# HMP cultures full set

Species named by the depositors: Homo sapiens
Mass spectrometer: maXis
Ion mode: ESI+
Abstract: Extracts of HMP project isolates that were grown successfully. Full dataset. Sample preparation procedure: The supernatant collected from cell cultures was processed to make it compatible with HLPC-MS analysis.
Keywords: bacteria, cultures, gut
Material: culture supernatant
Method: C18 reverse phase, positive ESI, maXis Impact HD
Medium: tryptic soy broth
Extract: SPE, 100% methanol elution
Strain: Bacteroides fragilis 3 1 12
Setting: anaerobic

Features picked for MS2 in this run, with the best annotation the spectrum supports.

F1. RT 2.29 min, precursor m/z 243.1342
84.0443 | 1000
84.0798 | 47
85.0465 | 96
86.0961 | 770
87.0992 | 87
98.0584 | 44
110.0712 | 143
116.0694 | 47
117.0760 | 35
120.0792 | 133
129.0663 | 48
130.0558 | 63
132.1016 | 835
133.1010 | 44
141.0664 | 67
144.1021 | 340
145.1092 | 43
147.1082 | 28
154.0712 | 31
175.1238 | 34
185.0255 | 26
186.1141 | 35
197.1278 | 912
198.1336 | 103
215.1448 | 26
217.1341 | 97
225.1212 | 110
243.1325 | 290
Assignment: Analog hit: Pyroglutamylvaline | CC(C)C(NC(=O)C1CCC(=O)N1)C(=O)O | [M+H]+ | delta +14.0157 | +CH2. Likely C11H18N2O4, observed as [M+H]+. The formula is firmer than the structure.
Fragment ions: 243.1325 = C11H19N2O4+ precursor | 225.1212 = C11H17N2O3+ | 197.1278 = C10H17N2O2+ | 133.1010 = C10H13+ | 132.1016 = C6H14NO2+ | 129.0663 = C5H9N2O2+ | 116.0694 = C5H10NO2+ | 86.0961 = C5H12N+ | 84.0798 = C5H10N+ | 84.0443 = C4H6NO+

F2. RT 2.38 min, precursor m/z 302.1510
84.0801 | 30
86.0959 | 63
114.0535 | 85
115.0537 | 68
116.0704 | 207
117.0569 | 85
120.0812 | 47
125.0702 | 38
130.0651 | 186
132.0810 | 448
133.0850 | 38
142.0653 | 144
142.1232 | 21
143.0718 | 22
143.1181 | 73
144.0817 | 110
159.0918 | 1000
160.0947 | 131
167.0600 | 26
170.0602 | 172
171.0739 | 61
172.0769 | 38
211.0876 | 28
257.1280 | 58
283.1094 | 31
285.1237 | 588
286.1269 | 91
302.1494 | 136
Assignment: Formula C16H19N3O3, ion [M+H]+. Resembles trp-pro (NC(Cc1c[nH]c2ccccc12)C(=O)N1CCCC1C(=O)O) but not peak for peak; possibly an isomer.
Fragment ions: 302.1494 = C16H20N3O3+ precursor | 285.1237 = C16H17N2O3+ | 257.1280 = C15H17N2O2+ | 170.0602 = C11H8NO+ | 159.0918 = C10H11N2+ | 132.0810 = C9H10N+

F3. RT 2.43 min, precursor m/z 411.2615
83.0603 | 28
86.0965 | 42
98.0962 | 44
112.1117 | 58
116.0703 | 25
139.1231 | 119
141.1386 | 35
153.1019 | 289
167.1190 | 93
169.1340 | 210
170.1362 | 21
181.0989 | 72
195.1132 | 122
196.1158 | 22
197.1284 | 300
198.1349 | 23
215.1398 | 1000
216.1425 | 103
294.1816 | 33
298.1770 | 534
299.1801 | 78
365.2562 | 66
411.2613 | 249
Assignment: Ion C20H35N4O5+, likely [M+H]+ of C20H34N4O5; structure open. (p = 0.93).
Fragment ions: 411.2613 = C20H35N4O5+ precursor | 365.2562 = C19H33N4O3+ | 215.1398 = C10H19N2O3+ | 197.1284 = C10H17N2O2+ | 195.1132 = C10H15N2O2+ | 169.1340 = C9H17N2O+ | 153.1019 = C8H13N2O+ | 139.1231 = C8H15N2+ | 112.1117 = C7H14N+ | 98.0962 = C6H12N+ | 86.0965 = C5H12N+

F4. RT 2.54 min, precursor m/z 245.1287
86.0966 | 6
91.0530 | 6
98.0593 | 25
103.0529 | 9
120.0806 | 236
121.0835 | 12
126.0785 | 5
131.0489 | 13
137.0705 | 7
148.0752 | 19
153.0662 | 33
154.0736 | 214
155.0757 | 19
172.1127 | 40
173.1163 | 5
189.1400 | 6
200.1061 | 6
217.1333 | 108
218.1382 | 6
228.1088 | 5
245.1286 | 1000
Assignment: The ion is C14H17N2O2+. (p = 1.00).
Fragment ions: 245.1286 = C14H17N2O2+ precursor | 217.1333 = C13H17N2O+ | 172.1127 = C12H14N+ | 154.0736 = C7H10N2O2+• | 153.0662 = C7H9N2O2+ | 148.0752 = C9H10NO+ | 131.0489 = C9H7O+ | 120.0806 = C8H10N+ | 98.0593 = C5H8NO+

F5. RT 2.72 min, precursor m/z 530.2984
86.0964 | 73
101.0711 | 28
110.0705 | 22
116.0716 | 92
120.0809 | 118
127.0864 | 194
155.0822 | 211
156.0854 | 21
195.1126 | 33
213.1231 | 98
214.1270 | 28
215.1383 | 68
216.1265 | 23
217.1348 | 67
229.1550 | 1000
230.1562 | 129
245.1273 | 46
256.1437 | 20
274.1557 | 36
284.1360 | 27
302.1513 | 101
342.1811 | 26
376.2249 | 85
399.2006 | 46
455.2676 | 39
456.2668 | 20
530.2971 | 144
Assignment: Ion C27H40N5O6+, likely [M+H]+ of C27H39N5O6; structure open. Class: Polypeptides. (p = 0.95).
Ranked candidates for C27H39N5O6 [M+H]+: CCC(C)C(NC(=O)C1CCCN1C(=O)C(Cc1ccccc1)NC(=O)C1CCCN1C(=O)CN)C(=O)O: 49% | CC(C)CC(NC(=O)C1CCCN1C(=O)C(Cc1ccccc1)NC(=O)C1CCCN1C(=O)CN)C(=O)O: 21% | not listed: 30%
Fragment ions: 530.2971 = C27H40N5O6+ precursor | 399.2006 = C21H27N4O4+ | 245.1273 = C14H17N2O2+ | 229.1550 = C11H21N2O3+ | 215.1383 = C10H19N2O3+ | 213.1231 = C10H17N2O3+ | 155.0822 = C7H11N2O2+ | 127.0864 = C6H11N2O+ | 120.0809 = C8H10N+ | 86.0964 = C5H12N+

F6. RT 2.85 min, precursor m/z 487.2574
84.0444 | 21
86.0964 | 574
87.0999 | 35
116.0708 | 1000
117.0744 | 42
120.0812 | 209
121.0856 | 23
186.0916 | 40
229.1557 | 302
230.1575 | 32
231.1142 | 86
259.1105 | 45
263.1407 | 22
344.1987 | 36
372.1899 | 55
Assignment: Ion C25H35N4O6+, likely [M+H]+ of C25H34N4O6; structure open. (p = 0.91).
Ranked candidates for C25H34N4O6 [M+H]+: CC(C)CC(NC(=O)C(Cc1ccccc1)NC(=O)C1CCC(=O)N1)C(=O)N1CCCC1C(=O)O (in silico): 9% | CCC(C)C(NC(=O)C(Cc1ccccc1)NC(=O)C1CCC(=O)N1)C(=O)N1CCCC1C(=O)O (in silico): 5% | not listed: 86%
Fragment ions: 372.1899 = C20H26N3O4+ | 259.1105 = C19H15O+ | 229.1557 = C11H21N2O3+ | 186.0916 = C12H12NO+ | 120.0812 = C8H10N+ | 116.0708 = C5H10NO2+ | 86.0964 = C5H12N+

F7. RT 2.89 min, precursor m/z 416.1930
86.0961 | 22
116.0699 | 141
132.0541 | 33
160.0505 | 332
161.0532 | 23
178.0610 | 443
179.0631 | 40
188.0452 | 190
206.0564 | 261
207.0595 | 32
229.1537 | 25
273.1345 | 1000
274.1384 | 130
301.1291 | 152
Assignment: Ion C20H26N5O5+, likely [M+H]+ of C20H25N5O5; structure open. (p = 0.94).
Fragment ions: 301.1291 = C15H17N4O3+ | 273.1345 = C14H17N4O2+ | 206.0564 = C9H8N3O3+ | 188.0452 = C9H6N3O2+ | 178.0610 = C8H8N3O2+ | 160.0505 = C8H6N3O+ | 116.0699 = C5H10NO2+

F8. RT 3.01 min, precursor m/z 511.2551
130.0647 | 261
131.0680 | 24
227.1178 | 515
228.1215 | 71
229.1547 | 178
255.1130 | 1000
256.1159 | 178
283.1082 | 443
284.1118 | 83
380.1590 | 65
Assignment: Ion C27H35N4O6+, likely [M+H]+ of C27H34N4O6; structure open. (p = 0.96).
Fragment ions: 380.1590 = C21H22N3O4+ | 283.1082 = C16H15N2O3+ | 255.1130 = C15H15N2O2+ | 229.1547 = C11H21N2O3+ | 227.1178 = C14H15N2O+ | 130.0647 = C9H8N+

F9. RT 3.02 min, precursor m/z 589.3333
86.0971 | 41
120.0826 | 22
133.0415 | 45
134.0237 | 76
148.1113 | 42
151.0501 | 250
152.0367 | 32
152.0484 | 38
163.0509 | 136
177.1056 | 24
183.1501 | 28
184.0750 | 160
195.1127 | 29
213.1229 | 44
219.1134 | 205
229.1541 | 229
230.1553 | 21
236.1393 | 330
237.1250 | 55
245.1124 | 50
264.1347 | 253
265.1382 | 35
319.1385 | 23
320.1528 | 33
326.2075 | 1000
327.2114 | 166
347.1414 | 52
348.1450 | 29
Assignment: Ion C29H45N6O7+, likely [M+H]+ of C29H44N6O7; structure open. (p = 0.93).
Fragment ions: 326.2075 = C16H28N3O4+ | 264.1347 = C13H18N3O3+ | 236.1393 = C12H18N3O2+ | 229.1541 = C11H21N2O3+ | 219.1134 = C12H15N2O2+ | 213.1229 = C10H17N2O3+ | 184.0750 = C12H10NO+ | 163.0509 = C8H7N2O2+ | 151.0501 = C7H7N2O2+ | 148.1113 = C10H14N+ | 134.0237 = C7H4NO2+ | 86.0971 = C5H12N+

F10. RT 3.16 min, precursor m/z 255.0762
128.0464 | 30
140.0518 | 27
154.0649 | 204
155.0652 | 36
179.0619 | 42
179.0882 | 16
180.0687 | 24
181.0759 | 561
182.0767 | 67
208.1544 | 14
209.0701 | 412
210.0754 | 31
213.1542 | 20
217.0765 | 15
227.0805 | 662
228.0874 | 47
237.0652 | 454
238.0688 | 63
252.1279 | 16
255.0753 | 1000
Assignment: Ion C14H11N2O3+, likely [M+H]+ of C14H10N2O3; structure open. (p = 0.96).
Ranked candidates for C14H10N2O3 [M+H]+: 9H-Pyrido(3,4-b)indole-3-carboxylic acid, 1-acetyl-, CC(=O)c1nc(C(=O)O)cc2c1[nH]c1ccccc12: 15% | O=C(O)c1cc2c([nH]c3ccccc32)c(C=CO)n1 (in silico): 10% | not listed: 75%
Fragment ions: 255.0753 = C14H11N2O3+ precursor | 237.0652 = C14H9N2O2+ | 227.0805 = C13H11N2O2+ | 209.0701 = C13H9N2O+ | 181.0759 = C12H9N2+ | 154.0649 = C11H8N+

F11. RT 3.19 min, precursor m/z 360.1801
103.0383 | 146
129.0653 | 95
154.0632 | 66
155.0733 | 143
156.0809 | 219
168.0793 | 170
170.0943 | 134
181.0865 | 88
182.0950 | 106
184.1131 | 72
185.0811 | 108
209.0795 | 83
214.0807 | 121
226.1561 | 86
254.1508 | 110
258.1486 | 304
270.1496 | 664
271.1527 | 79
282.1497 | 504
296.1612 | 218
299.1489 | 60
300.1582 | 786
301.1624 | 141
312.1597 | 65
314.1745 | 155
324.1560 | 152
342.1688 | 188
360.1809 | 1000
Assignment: Ion C20H26NO5+, likely [M+H]+ of C20H25NO5; structure open. (p = 0.95).
Fragment ions: 360.1809 = C20H26NO5+ precursor | 342.1688 = C20H24NO4+ | 324.1560 = C20H22NO3+ | 314.1745 = C19H24NO3+ | 312.1597 = C19H22NO3+ | 300.1582 = C18H22NO3+ | 296.1612 = C16H24O5+• | 282.1497 = C18H20NO2+ | 270.1496 = C17H20NO2+ | 258.1486 = C16H20NO2+ | 254.1508 = C14H22O4+• | 209.0795 = C11H13O4+ | 185.0811 = C9H13O4+ | 182.0950 = C13H12N+ | 181.0865 = C10H13O3+ | 168.0793 = C12H10N+ | 156.0809 = C11H10N+ | 155.0733 = C11H9N+• | 103.0383 = C4H7O3+

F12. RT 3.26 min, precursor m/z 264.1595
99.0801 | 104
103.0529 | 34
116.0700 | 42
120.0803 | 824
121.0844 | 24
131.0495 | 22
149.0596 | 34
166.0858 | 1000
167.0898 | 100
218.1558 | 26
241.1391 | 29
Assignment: Neutral formula C15H21NO3 ([M+H]+); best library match Phe-C6:0, SMILES c1ccc(CC(NC(=O)CCCCC)C(=O)O)cc1.
Fragment ions: 166.0858 = C9H12NO2+ (piece *NC(Cc1ccccc1)C(=O)O) | 149.0596 = C9H9O2+ (piece *C(Cc1ccccc1)C(=O)O) | 131.0495 = C9H7O+ | 120.0803 = C8H10N+ phenylalanine immonium | 103.0529 = C8H7+ | 99.0801 = C6H11O+ (piece *C(=O)CCCCC)

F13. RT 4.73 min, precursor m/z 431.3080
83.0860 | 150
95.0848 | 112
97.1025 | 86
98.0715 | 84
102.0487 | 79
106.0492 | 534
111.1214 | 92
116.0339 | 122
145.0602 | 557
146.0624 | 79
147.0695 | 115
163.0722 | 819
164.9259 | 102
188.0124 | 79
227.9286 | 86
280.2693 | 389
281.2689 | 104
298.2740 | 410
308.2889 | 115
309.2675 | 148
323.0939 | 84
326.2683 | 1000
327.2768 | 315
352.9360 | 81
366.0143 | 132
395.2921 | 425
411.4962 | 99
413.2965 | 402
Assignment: Ion C22H43N2O6+, likely [M+H]+ of C22H42N2O6; structure open. Class: Carboxylic acids and derivatives. (p = 0.93).
Ranked candidates for C22H42N2O6 [M+H]+: N-3-hydroxy-13-methyl-hexadecanoyl glycyl-serine, CC(C)CCCCCCCCCCCC(O)CC(=O)NCC(=O)NC(CO)C(=O)O: 46% | CCCCCCCCCCCCCCC(O)CC(=O)NCC(=O)NC(CO)C(=O)O (in silico): 4% | not listed: 50%
Fragment ions: 395.2921 = C22H39N2O4+ | 326.2683 = C19H36NO3+ | 298.2740 = C18H36NO2+ | 145.0602 = C5H9N2O3+ | 116.0339 = C4H6NO3+ | 106.0492 = C3H8NO3+ | 95.0848 = C7H11+ | 83.0860 = C6H11+

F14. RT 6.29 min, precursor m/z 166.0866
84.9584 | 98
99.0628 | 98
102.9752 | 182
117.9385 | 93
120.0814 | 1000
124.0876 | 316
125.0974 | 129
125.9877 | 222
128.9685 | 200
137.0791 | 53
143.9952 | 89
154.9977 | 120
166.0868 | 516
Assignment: Ion C9H12NO2+, likely [M+H]+ of C9H11NO2; structure open. (p = 0.95).
Ranked candidates for C9H11NO2 [M+H]+: Phenylalanine, NC(Cc1ccccc1)C(=O)O: 34% | not listed: 66%
Fragment ions: 166.0868 = C9H12NO2+ precursor | 120.0814 = C8H10N+

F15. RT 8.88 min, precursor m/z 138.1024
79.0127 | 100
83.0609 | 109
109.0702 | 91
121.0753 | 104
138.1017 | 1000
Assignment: Ion C7H12N3+, likely [M+H]+ of C7H11N3; structure open. (p = 0.94).
Fragment ions: 138.1017 = C7H12N3+ precursor | 121.0753 = C7H9N2+ | 83.0609 = C4H7N2+

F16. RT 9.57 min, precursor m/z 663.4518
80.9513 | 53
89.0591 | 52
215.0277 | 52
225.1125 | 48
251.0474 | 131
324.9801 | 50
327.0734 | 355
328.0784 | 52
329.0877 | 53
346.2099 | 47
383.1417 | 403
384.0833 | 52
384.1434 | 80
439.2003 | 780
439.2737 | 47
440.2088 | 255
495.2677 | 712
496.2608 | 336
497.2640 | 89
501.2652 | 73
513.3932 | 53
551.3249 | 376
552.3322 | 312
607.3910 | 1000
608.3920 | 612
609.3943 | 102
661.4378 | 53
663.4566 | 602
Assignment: Level 3: C42H63O4P | [M+H]+ | Tris(2,4-di-tert-butylphenyl)phosphate or isomer | CC(C)(C)c1ccc(OP(=O)(Oc2ccc(C(C)(C)C)cc2C(C)(C)C)Oc2ccc(C(C)(C)C)cc2C(C)(C)C)c(C(C)(C)C)c1.
Fragment ions: 663.4566 = C42H64O4P+ precursor | 607.3910 = C38H56O4P+ | 552.3322 = C34H49O4P+• | 551.3249 = C34H48O4P+ | 495.2677 = C30H40O4P+ | 440.2088 = C26H33O4P+• | 439.2003 = C26H32O4P+ | 383.1417 = C22H24O4P+
